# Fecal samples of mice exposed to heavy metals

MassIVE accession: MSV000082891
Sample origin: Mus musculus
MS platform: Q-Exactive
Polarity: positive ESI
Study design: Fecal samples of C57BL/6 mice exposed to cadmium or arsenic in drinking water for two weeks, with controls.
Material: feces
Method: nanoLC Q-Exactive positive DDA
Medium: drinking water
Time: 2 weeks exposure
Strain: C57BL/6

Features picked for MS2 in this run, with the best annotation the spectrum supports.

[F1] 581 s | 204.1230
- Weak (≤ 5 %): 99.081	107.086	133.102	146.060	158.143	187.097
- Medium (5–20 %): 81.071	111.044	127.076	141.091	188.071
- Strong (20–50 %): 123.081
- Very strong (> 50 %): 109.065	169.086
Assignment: C9H18NO4+; most likely C9H14O4 as [M+NH4]+. No structure assigned. Class: Lactones. Estimated probability 0.96.
Structure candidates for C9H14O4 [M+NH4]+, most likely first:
3-(2,2-dimethyl-5-oxooxolan-3-yl)propanoic acid, CC1(C)OC(=O)CC1CCC(=O)O: 0.06
3-hydroxy-5,5-dimethyl-3-(2-oxopropyl)oxolan-2-one, CC(=O)CC1(O)CC(C)(C)OC1=O: 0.04
not listed: 0.90
Peaks:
169.086: C9H13O3+ (H2O + NH3 lost)
141.091: C8H13O2+ (CH5NO2 lost)
127.076: C7H11O2+ (C2H7NO2 lost)
123.081: C8H11O+ (CH7NO3 lost)
111.044: C6H7O2+ (C3H11NO2 lost)
109.065: C7H9O+ (C2H9NO3 lost)
81.071: C6H9+

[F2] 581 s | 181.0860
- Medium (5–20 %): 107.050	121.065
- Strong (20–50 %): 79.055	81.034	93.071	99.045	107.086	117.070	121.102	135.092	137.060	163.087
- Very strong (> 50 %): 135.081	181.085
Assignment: The ion is C10H13O3+. Estimated probability 0.99.
Peaks:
181.085: precursor
137.060: C8H9O2+ (C2H4O lost)
135.081: C9H11O+ (CH2O2 lost)
121.065: C8H9O+ (C2H4O2 lost)
117.070: C9H9+ (CH2O2 + H2O lost)
107.086: C8H11+ (C2H2O3 lost)
107.050: C7H7O+ (C3H6O2 lost)
99.045: C5H7O2+ (C5H6O lost)
93.071: C7H9+ (C3H4O3 lost)
81.034: C5H5O+
79.055: C6H7+

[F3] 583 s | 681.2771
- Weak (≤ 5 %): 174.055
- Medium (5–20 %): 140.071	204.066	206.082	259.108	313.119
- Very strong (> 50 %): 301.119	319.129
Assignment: Unknown.

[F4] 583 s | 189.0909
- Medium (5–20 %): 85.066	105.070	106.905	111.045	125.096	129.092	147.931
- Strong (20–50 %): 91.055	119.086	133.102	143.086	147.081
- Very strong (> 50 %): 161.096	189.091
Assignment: The ion is C12H13O2+. Estimated probability 1.00.
Peaks:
189.091: precursor
161.096: C11H13O+ (CO lost)
147.081: C10H11O+ (C2H2O lost)
143.086: C11H11+ (CH2O2 lost)
133.102: C10H13+ (C2O2 lost)
119.086: C9H11+ (C3H2O2 lost)
111.045: C6H7O2+ (C6H6 lost)
105.070: C8H9+ (C4H4O2 lost)
91.055: C7H7+ (C5H6O2 lost)
85.066: C5H9O+

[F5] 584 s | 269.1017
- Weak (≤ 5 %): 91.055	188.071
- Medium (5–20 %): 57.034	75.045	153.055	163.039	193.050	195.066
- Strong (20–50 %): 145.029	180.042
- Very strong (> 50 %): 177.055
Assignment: C13H17O6+; most likely C13H16O6 as [M+H]+. No structure assigned. Estimated probability 0.95.
Structure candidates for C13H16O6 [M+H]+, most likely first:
COc1cc(C=CC(=O)O)ccc1OCC(O)CO: 0.14
not listed: 0.86
Peaks:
195.066: C10H11O4+ (C3H6O2 lost)
193.050: C10H9O4+ (C3H8O2 lost)
180.042: C9H8O4+•
177.055: C10H9O3+ (C3H8O3 lost)
163.039: C9H7O3+
153.055: C8H9O3+
145.029: C9H5O2+
75.045: C3H7O2+
57.034: C3H5O+

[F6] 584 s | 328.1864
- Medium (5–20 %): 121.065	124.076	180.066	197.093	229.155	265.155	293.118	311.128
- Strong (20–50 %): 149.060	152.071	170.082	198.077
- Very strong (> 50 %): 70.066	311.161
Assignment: The ion is C15H26N3O5+. Estimated probability 0.92.
Peaks:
311.161: C15H23N2O5+ (NH3 lost)
265.155: C14H21N2O3+ (CH5NO2 lost)
229.155: C11H21N2O3+ (C4H5NO2 lost)
198.077: C9H12NO4+
197.093: C9H13N2O3+
180.066: C9H10NO3+
170.082: C8H12NO3+
152.071: C8H10NO2+
149.060: C9H9O2+
124.076: C7H10NO+
121.065: C8H9O+
70.066: C4H8N+

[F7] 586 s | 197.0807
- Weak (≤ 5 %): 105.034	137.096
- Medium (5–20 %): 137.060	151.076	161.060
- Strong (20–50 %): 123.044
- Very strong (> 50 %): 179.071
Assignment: C10H13O4+; most likely C10H12O4 as [M+H]+. No structure assigned. Estimated probability 0.97.
Peaks:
179.071: C10H11O3+ (H2O lost)
161.060: C10H9O2+ (2 H2O lost)
151.076: C9H11O2+ (CH2O2 lost)
137.060: C8H9O2+ (C2H4O2 lost)
123.044: C7H7O2+ (C3H6O2 lost)

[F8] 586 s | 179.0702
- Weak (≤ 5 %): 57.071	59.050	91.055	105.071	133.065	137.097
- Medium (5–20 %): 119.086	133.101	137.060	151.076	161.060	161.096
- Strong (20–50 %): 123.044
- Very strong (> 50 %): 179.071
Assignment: The ion is C10H11O3+. Possibly formed in the source. Estimated probability 1.00.
Peaks:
179.071: precursor
161.060: C10H9O2+ (H2O lost)
151.076: C9H11O2+ (CO lost)
137.060: C8H9O2+ (C2H2O lost)
133.065: C9H9O+ (CH2O2 lost)
123.044: C7H7O2+ (C3H4O lost)
105.071: C8H9+ (C2H2O3 lost)
91.055: C7H7+ (C3H4O3 lost)
59.050: C3H7O+

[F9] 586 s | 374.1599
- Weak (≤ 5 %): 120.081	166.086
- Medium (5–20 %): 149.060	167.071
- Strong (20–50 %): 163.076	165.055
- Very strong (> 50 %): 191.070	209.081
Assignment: Tentative composition C20H24NO6+. Estimated probability 0.90.
Peaks:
209.081: C11H13O4+
191.070: C11H11O3+
167.071: C9H11O3+
165.055: C9H9O3+
163.076: C10H11O2+
149.060: C9H9O2+

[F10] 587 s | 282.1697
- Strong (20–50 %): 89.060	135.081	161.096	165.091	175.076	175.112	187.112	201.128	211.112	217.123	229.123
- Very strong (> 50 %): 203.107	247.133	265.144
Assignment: C15H24NO4+; most likely C15H20O4 as [M+NH4]+. No structure assigned. Estimated probability 0.97.
Peaks:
265.144: C15H21O4+ (NH3 lost)
247.133: C15H19O3+ (H2O + NH3 lost)
229.123: C15H17O2+ (2 H2O + NH3 lost)
217.123: C14H17O2+ (CH7NO2 lost)
211.112: C15H15O+ (H9NO3 lost)
203.107: C13H15O2+ (C2H9NO2 lost)
201.128: C14H17O+ (CH7NO3 lost)
187.112: C13H15O+ (C2H9NO3 lost)
175.112: C12H15O+
165.091: C10H13O2+
161.096: C11H13O+
135.081: C9H11O+

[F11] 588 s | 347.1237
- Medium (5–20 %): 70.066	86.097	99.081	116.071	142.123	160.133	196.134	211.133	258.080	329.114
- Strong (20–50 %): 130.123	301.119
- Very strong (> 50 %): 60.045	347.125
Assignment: Tentative composition C17H19N2O6+. Estimated probability 0.61.
Peaks:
347.125: precursor
329.114: C17H17N2O5+ (H2O lost)
301.119: C16H17N2O4+ (CH2O2 lost)
258.080: C17H10N2O+•
116.071: C5H10NO2+
99.081: C6H11O+
86.097: C5H12N+
70.066: C4H8N+
60.045: C2H6NO+

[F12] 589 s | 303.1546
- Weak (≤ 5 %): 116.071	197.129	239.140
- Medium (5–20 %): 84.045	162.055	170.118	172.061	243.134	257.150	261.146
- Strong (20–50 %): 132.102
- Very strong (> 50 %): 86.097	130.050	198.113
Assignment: C13H23N2O6+; most likely C13H22N2O6 as [M+H]+. No structure assigned. Estimated probability 0.98.
Structure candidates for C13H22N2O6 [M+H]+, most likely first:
CC(=O)NC(CCC(=O)NC(CC(C)C)C(=O)O)C(=O)O (in silico): 0.19
not listed: 0.81
Peaks:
261.146: C11H21N2O5+ (C2H2O lost)
257.150: C12H21N2O4+ (CH2O2 lost)
243.134: C11H19N2O4+ (C2H4O2 lost)
198.113: C10H16NO3+
197.129: C10H17N2O2+
172.061: C7H10NO4+
170.118: C9H16NO2+
162.055: C9H8NO2+
132.102: C6H14NO2+
130.050: C5H8NO3+
116.071: C5H10NO2+
86.097: C5H12N+
84.045: C4H6NO+

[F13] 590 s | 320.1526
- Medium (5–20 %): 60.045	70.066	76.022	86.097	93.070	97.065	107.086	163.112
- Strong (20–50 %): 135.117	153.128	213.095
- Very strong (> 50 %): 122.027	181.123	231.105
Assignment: C14H26NO5S+; most likely C14H25NO5S as [M+H]+. No structure assigned. Class: Carboxylic acids and derivatives. Estimated probability 0.98.
Structure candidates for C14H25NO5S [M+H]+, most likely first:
NC(CSC(CC=O)CCCCCCCC(=O)O)C(=O)O (in silico): 0.08
NC(CSCCC(=O)CCCCCCCC(=O)O)C(=O)O (in silico): 0.05
not listed: 0.87
Peaks:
231.105: C11H19O3S+ (C3H7NO2 lost)
213.095: C11H17O2S+
181.123: C11H17O2+
163.112: C11H15O+
153.128: C10H17O+
135.117: C10H15+
122.027: C3H8NO2S+
107.086: C8H11+
97.065: C6H9O+
93.070: C7H9+
86.097: C5H12N+
76.022: C2H6NS+
70.066: C4H8N+
60.045: C2H6NO+

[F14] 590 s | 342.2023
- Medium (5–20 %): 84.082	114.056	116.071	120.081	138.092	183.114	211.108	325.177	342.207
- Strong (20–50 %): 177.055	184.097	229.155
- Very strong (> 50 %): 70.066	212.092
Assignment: C16H28N3O5+; most likely C16H27N3O5 as [M+H]+. No structure assigned. Estimated probability 0.96.
Peaks:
342.207: precursor
325.177: C16H25N2O5+ (NH3 lost)
229.155: C11H21N2O3+
212.092: C10H14NO4+
211.108: C10H15N2O3+
184.097: C9H14NO3+
183.114: C9H15N2O2+
177.055: C10H9O3+
138.092: C8H12NO+
120.081: C8H10N+
116.071: C5H10NO2+
114.056: C5H8NO2+
84.082: C5H10N+
70.066: C4H8N+

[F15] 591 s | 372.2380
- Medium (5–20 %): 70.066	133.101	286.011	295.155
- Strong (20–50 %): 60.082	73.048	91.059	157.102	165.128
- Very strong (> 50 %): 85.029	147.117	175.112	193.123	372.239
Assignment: [M+H]+ of CAR 12:2;O2, C19H33NO6 (rule-based lipid annotation).
Peaks:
372.239: precursor
295.155: C16H23O5+ (C3H11NO lost)
193.123: C12H17O2+
175.112: C12H15O+
165.128: C11H17O+
157.102: C12H13+
147.117: C11H15+
133.101: C10H13+
85.029: C4H5O2+
70.066: C4H8N+
60.082: C3H10N+

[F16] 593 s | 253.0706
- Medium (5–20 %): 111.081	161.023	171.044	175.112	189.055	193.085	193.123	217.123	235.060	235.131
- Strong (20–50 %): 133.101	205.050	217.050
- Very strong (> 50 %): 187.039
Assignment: The ion is C12H13O6+. Estimated probability 0.96.
Peaks:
217.050: C12H9O4+ (2 H2O lost)
205.050: C11H9O4+ (CH4O2 lost)
189.055: C11H9O3+ (CH2O2 + H2O lost)
187.039: C11H7O3+ (CH6O3 lost)
171.044: C11H7O2+ (CH6O4 lost)
161.023: C9H5O3+ (C3H8O3 lost)

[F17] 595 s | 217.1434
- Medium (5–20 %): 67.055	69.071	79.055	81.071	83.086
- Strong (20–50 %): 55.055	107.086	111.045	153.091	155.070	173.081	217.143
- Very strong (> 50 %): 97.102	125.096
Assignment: The ion is C11H21O4+. Estimated probability 1.00.
Peaks:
217.143: precursor
173.081: C8H13O4+ (C3H8 lost)
155.070: C8H11O3+ (C3H10O lost)
153.091: C9H13O2+ (C2H8O2 lost)
125.096: C8H13O+ (C3H8O3 lost)
111.045: C6H7O2+
107.086: C8H11+
97.102: C7H13+
83.086: C6H11+
81.071: C6H9+
79.055: C6H7+
69.071: C5H9+
67.055: C5H7+
55.055: C4H7+

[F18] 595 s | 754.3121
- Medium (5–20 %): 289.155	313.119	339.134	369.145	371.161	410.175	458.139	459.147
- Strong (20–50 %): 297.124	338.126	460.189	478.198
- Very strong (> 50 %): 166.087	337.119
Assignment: Unassigned.

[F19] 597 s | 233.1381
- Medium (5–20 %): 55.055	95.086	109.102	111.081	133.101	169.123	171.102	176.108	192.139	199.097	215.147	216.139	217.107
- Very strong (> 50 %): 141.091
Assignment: C11H21O5+; most likely C11H20O5 as [M+H]+. No structure assigned. Estimated probability 0.80.
Peaks:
217.107: C10H17O5+ (CH4 lost)
199.097: C10H15O4+ (CH6O lost)
171.102: C9H15O3+ (C2H6O2 lost)
169.123: C10H17O2+ (CH2O2 + H2O lost)
141.091: C8H13O2+ (C3H8O3 lost)
133.101: C10H13+
111.081: C7H11O+
109.102: C8H13+
95.086: C7H11+
55.055: C4H7+

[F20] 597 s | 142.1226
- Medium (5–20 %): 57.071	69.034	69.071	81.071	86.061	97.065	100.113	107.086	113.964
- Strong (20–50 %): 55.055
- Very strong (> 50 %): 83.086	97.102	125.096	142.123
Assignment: Tentative composition C8H16NO+. Estimated probability 0.81.
Peaks:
142.123: precursor
125.096: C8H13O+ (NH3 lost)
107.086: C8H11+ (H2O + NH3 lost)
100.113: C6H14N+ (C2H2O lost)
97.102: C7H13+ (CH3NO lost)
97.065: C6H9O+ (C2H7N lost)
86.061: C4H8NO+ (C4H8 lost)
83.086: C6H11+ (C2H5NO lost)
81.071: C6H9+ (C2H7NO lost)
69.071: C5H9+ (C3H7NO lost)
69.034: C4H5O+ (C4H11N lost)
57.071: C4H9+ (C4H7NO lost)
55.055: C4H7+ (C4H9NO lost)

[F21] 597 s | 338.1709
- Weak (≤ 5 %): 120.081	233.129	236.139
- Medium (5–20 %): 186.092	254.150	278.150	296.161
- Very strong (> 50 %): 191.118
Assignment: The ion is C16H24N3O5+. Estimated probability 0.94.
Peaks:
296.161: C14H22N3O4+ (C2H2O lost)
278.150: C14H20N3O3+ (C2H4O2 lost)
254.150: C12H20N3O3+ (C4H4O2 lost)
191.118: C11H15N2O+
186.092: C12H12NO+

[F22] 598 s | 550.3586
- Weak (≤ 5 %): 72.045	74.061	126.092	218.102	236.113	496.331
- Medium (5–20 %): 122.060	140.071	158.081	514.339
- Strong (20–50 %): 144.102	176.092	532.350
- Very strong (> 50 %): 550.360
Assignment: Ion C27H52NO10+; neutral C27H51NO10, RDBE 3; structure open.
Peaks:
550.360: precursor
532.350: C27H50NO9+ (H2O lost)
514.339: C27H48NO8+ (2 H2O lost)
236.113: C9H18NO6+
218.102: C9H16NO5+
176.092: C7H14NO4+
158.081: C7H12NO3+
144.102: C7H14NO2+
140.071: C7H10NO2+
126.092: C7H12NO+
122.060: C7H8NO+
74.061: C3H8NO+

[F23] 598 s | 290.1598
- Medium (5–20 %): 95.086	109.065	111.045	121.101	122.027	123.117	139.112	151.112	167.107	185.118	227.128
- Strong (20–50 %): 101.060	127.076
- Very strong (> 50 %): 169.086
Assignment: The ion is C13H24NO6+. Estimated probability 0.99.
Peaks:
227.128: C12H19O4+ (CH5NO2 lost)
185.118: C10H17O3+
169.086: C9H13O3+
167.107: C10H15O2+
151.112: C10H15O+
139.112: C9H15O+
127.076: C7H11O2+
123.117: C9H15+
121.101: C9H13+
111.045: C6H7O2+
109.065: C7H9O+
101.060: C5H9O2+
95.086: C7H11+

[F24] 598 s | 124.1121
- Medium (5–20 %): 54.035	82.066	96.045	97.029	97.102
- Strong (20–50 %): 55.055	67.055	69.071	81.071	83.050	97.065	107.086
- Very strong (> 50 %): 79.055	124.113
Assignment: The ion is C8H14N+. Estimated probability 0.99.
Peaks:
124.113: precursor
107.086: C8H11+ (NH3 lost)
97.102: C7H13+ (HCN lost)
82.066: C5H8N+ (C3H6 lost)
81.071: C6H9+ (C2H5N lost)
79.055: C6H7+ (C2H7N lost)
69.071: C5H9+ (C3H5N lost)
67.055: C5H7+ (C3H7N lost)
55.055: C4H7+ (C4H7N lost)
54.035: C3H4N+ (C5H10 lost)

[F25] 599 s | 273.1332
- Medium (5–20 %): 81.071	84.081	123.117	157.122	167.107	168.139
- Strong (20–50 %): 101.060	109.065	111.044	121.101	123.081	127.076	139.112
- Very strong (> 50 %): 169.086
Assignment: Level 4: C13H20O6 | [M+H]+.
Peaks:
169.086: C9H13O3+
167.107: C10H15O2+
157.122: C9H17O2+
139.112: C9H15O+
127.076: C7H11O2+
123.117: C9H15+
123.081: C8H11O+
121.101: C9H13+
111.044: C6H7O2+
109.065: C7H9O+
101.060: C5H9O2+
81.071: C6H9+

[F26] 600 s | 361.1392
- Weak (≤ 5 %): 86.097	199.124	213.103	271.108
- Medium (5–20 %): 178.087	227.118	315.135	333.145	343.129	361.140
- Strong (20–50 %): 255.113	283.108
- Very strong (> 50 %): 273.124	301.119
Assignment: C18H21N2O6+; most likely C18H20N2O6 as [M+H]+. No structure assigned. Estimated probability 0.96.
Structure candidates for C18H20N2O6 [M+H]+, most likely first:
CC1=C(CCC(=O)O)C(=Cc2[nH]c(C=O)c(C)c2CCC(=O)O)NC1=O (in silico): 0.09
Cc1c(-c2[nH]c(C=O)c(CCC(=O)O)c2C)[nH]c(C=O)c1CCC(=O)O (in silico): 0.03
Cc1c(C=O)[nH]c(-c2[nH]c(C=O)c(C)c2CCC(=O)O)c1CCC(=O)O (in silico): 0.03
not listed: 0.85
Peaks:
361.140: precursor
343.129: C18H19N2O5+ (H2O lost)
333.145: C17H21N2O5+ (CO lost)
315.135: C17H19N2O4+ (CH2O2 lost)
301.119: C16H17N2O4+ (C2H4O2 lost)
283.108: C16H15N2O3+ (C2H6O3 lost)
273.124: C15H17N2O3+ (C3H4O3 lost)
255.113: C15H15N2O2+
227.118: C14H15N2O+
213.103: C13H13N2O+
178.087: C10H12NO2+
86.097: C5H12N+

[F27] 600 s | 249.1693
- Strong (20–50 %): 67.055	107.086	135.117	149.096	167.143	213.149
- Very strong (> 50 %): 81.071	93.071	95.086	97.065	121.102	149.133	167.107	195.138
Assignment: C12H25O5+; most likely C12H24O5 as [M+H]+. No structure assigned. Estimated probability 0.95.
Structure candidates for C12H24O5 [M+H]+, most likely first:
O=C(O)CCCCCCCCC(O)C(O)CO (in silico): 0.09
O=C(O)CCCCCCCC(O)C(O)CCO (in silico): 0.03
not listed: 0.88
Peaks:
213.149: C12H21O3+ (2 H2O lost)
195.138: C12H19O2+ (3 H2O lost)
167.143: C11H19O+ (CH6O4 lost)
167.107: C10H15O2+ (C2H10O3 lost)
149.133: C11H17+
149.096: C10H13O+
135.117: C10H15+
121.102: C9H13+
107.086: C8H11+
97.065: C6H9O+
95.086: C7H11+
93.071: C7H9+
81.071: C6H9+
67.055: C5H7+

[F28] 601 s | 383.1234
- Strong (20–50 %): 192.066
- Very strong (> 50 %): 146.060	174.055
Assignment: The ion is C20H19N2O6+. Class: Indoles and derivatives. Estimated probability 0.94.
Peaks:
192.066: C10H10NO3+
174.055: C10H8NO2+
146.060: C9H8NO+

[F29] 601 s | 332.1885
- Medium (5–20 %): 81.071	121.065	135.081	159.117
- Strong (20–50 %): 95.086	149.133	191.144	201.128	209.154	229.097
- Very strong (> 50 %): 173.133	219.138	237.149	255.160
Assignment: The ion is C16H30NO4S+. Estimated probability 0.90.
Peaks:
255.160: C14H23O4+ (C2H7NS lost)
237.149: C14H21O3+ (C2H9NOS lost)
219.138: C14H19O2+
209.154: C13H21O2+
201.128: C14H17O+
191.144: C13H19O+
173.133: C13H17+
159.117: C12H15+
149.133: C11H17+
135.081: C9H11O+
121.065: C8H9O+
95.086: C7H11+
81.071: C6H9+

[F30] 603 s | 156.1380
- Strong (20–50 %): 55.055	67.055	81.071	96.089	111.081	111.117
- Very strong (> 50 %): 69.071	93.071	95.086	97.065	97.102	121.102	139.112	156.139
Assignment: The ion is C9H18NO+. Estimated probability 0.99.
Peaks:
156.139: precursor
139.112: C9H15O+ (NH3 lost)
121.102: C9H13+ (H2O + NH3 lost)
111.117: C8H15+ (CH3NO lost)
111.081: C7H11O+ (C2H7N lost)
97.102: C7H13+ (C2H5NO lost)
97.065: C6H9O+ (C3H9N lost)
95.086: C7H11+ (C2H7NO lost)
93.071: C7H9+ (C2H9NO lost)
81.071: C6H9+ (C3H9NO lost)
69.071: C5H9+ (C4H9NO lost)
67.055: C5H7+ (C4H11NO lost)
55.055: C4H7+

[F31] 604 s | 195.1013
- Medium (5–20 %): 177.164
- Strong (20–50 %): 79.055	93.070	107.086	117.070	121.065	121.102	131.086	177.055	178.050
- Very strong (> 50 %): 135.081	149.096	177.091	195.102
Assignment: The ion is C11H15O3+. Estimated probability 1.00.
Peaks:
195.102: precursor
177.091: C11H13O2+ (H2O lost)
149.096: C10H13O+ (CH2O2 lost)
135.081: C9H11O+ (C2H4O2 lost)
131.086: C10H11+ (CH2O2 + H2O lost)
121.102: C9H13+ (C2H2O3 lost)
121.065: C8H9O+ (C3H6O2 lost)
117.070: C9H9+ (C2H6O3 lost)
107.086: C8H11+ (C3H4O3 lost)
93.070: C7H9+
79.055: C6H7+

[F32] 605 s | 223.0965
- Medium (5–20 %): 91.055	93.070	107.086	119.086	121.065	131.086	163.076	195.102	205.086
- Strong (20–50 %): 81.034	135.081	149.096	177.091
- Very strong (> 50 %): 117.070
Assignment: The ion is C12H15O4+. Estimated probability 1.00.
Peaks:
205.086: C12H13O3+ (H2O lost)
195.102: C11H15O3+ (CO lost)
177.091: C11H13O2+ (CH2O2 lost)
163.076: C10H11O2+ (C2H4O2 lost)
149.096: C10H13O+ (C2H2O3 lost)
135.081: C9H11O+ (C3H4O3 lost)
131.086: C10H11+ (C2H4O4 lost)
121.065: C8H9O+
119.086: C9H11+
117.070: C9H9+
107.086: C8H11+
93.070: C7H9+
91.055: C7H7+
81.034: C5H5O+

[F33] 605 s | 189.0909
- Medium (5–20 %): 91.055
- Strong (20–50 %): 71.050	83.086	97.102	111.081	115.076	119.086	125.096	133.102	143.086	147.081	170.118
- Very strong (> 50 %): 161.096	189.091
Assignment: The ion is C12H13O2+. Estimated probability 1.00.
Structure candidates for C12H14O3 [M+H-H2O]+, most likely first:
7-(5-oxocyclopenten-1-yl)hept-5-ynoic acid, O=C(O)CCCC#CCC1=CCCC1=O: 0.09
not listed: 0.91
Peaks:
189.091: precursor
161.096: C11H13O+ (CO lost)
147.081: C10H11O+ (C2H2O lost)
143.086: C11H11+ (CH2O2 lost)
133.102: C10H13+ (C2O2 lost)
119.086: C9H11+ (C3H2O2 lost)
91.055: C7H7+ (C5H6O2 lost)
71.050: C4H7O+
